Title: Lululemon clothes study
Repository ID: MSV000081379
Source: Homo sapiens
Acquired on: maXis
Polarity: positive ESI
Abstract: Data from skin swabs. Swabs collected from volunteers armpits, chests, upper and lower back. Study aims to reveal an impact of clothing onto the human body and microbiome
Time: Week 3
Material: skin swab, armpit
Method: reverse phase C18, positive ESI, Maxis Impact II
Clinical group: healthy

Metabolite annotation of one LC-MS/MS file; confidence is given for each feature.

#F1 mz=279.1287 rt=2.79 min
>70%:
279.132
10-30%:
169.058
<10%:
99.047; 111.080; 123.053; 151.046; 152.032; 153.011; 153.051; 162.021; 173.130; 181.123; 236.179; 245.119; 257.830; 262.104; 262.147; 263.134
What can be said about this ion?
Ion C12H20N2NaO4+, likely [M+Na]+ of C12H20N2O4; structure open. Another ion of the same compound would help confirm this.
Peak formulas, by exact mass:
  123.053: C4H8N2NaO+
  151.046: C5H8N2NaO2+
  152.032: C5H7NNaO3+
  169.058: C5H10N2NaO3+
  181.123: C11H17O2+ loss of CH3N2NaO2
  262.104: C12H17NNaO4+ loss of NH3
  279.132: precursor

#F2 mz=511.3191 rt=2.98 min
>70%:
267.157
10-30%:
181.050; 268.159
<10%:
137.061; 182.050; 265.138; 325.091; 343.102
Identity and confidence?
Composition C26H48NaO8+; not identified further.
Peak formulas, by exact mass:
  181.050: C9H9O4+

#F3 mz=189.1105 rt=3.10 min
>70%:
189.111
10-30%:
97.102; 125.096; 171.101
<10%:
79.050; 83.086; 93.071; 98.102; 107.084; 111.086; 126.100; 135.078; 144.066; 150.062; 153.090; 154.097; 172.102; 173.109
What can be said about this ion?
Level 3: C9H16O4 | [M+H]+ | Azelaic acid or isomer | O=C(O)CCCCCCCC(=O)O In shorthand, FA 9:1;O2.
Peak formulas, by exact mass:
  83.086: C6H11+
  93.071: C7H9+ loss of C2H8O4
  97.102: C7H13+ loss of C2H4O4
  107.084: C8H11+ loss of CH6O4
  125.096: C8H13O+ loss of CH2O2 + H2O
  153.090: C9H13O2+ loss of 2 H2O
  171.101: C9H15O3+ loss of H2O
  189.111: precursor

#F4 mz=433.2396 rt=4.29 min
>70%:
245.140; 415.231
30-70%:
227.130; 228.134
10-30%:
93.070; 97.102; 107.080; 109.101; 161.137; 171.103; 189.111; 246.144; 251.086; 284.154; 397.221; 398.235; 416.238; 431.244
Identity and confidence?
Best ion formula, uncertain: C21H37O9+.
Peak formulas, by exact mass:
  93.070: C7H9+
  97.102: C7H13+
  109.101: C8H13+
  171.103: C9H15O3+
  189.111: C9H17O4+
  227.130: C12H19O4+
  245.140: C12H21O5+
  397.221: C21H33O7+ loss of 2 H2O
  415.231: C21H35O8+ loss of H2O

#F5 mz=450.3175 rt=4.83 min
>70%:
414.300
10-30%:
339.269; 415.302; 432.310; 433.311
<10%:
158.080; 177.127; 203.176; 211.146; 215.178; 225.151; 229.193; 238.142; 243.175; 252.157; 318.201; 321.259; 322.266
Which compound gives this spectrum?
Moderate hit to Glycoursodeoxycholic acid, CC(CCC(=O)NCC(=O)O)C1CCC2C3C(O)CC4CC(O)CCC4(C)C3CCC12C; C26H43NO5 as [M+H]+. The formula is firmer than the structure. Alternative with the same formula: Glycohyodeoxycholic acid (CC(CCC(=O)NCC(=O)O)C1CCC2C3CC(O)C4CC(O)CCC4(C)C3CCC12C). Compound class: Lipids and lipid-like molecules / Steroids and steroid derivatives.
Peak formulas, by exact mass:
  158.080: C7H12NO3+
  177.127: C12H17O+
  211.146: C16H19+
  215.178: C16H23+
  229.193: C17H25+
  238.142: C13H20NO3+
  252.157: C14H22NO3+
  321.259: C24H33+
  339.269: C24H35O+
  414.300: C26H40NO3+ loss of 2 H2O
  432.310: C26H42NO4+ loss of H2O

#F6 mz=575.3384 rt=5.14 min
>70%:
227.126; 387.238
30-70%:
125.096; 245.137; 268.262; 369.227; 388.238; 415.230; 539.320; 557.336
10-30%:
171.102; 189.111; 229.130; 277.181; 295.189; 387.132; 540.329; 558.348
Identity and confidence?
Ion C29H51O11+, likely [M+H]+ of C29H50O11; structure open.
Peak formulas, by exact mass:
  125.096: C8H13O+
  171.102: C9H15O3+
  189.111: C9H17O4+
  227.126: C12H19O4+
  245.137: C12H21O5+
  277.181: C17H25O3+
  295.189: C17H27O4+
  369.227: C20H33O6+
  387.238: C20H35O7+
  415.230: C21H35O8+
  539.320: C29H47O9+ loss of 2 H2O
  557.336: C29H49O10+ loss of H2O

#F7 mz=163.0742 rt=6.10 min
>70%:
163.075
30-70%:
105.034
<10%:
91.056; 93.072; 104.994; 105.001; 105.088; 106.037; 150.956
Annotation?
Composition C10H11O2+; not identified further. Possibly formed in the source.
Peak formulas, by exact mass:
  105.034: C7H5O+ loss of C3H6O
  163.075: precursor

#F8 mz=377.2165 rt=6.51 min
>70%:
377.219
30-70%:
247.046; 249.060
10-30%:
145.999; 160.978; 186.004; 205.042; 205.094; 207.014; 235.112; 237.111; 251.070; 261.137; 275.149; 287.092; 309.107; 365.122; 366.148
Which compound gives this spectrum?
No confident match or formula.

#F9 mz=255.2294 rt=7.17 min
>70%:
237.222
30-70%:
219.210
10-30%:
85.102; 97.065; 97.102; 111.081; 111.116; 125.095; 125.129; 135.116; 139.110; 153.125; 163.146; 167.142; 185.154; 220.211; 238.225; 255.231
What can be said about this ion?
Composition C16H31O2+; not identified further.
Peak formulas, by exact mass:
  85.102: C6H13+
  97.065: C6H9O+
  97.102: C7H13+
  111.081: C7H11O+
  111.116: C8H15+
  125.095: C8H13O+
  135.116: C10H15+
  139.110: C9H15O+
  167.142: C11H19O+ loss of C5H12O
  185.154: C11H21O2+ loss of C5H10
  219.210: C16H27+ loss of 2 H2O
  237.222: C16H29O+ loss of H2O
  255.231: precursor

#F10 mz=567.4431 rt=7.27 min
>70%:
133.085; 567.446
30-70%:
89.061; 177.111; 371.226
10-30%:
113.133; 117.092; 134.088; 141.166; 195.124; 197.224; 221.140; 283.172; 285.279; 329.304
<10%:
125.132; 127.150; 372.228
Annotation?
Ion C30H63O9+, likely [M+H]+ of C30H62O9; structure open. Class: Organooxygen compounds.
Possible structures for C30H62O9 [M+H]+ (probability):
  49% CCCCCCCCCCCCCCOCCOCCOCCOCCOCCOCCOCCOCCO
  51% something else
Peak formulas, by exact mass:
  89.061: C4H9O2+
  113.133: C8H17+
  117.092: C6H13O2+
  125.132: C9H17+
  133.085: C6H13O3+
  177.111: C8H17O4+
  195.124: C8H19O5+
  221.140: C10H21O5+
  285.279: C18H37O2+
  329.304: C20H41O3+
  371.226: C16H35O9+
  567.446: precursor
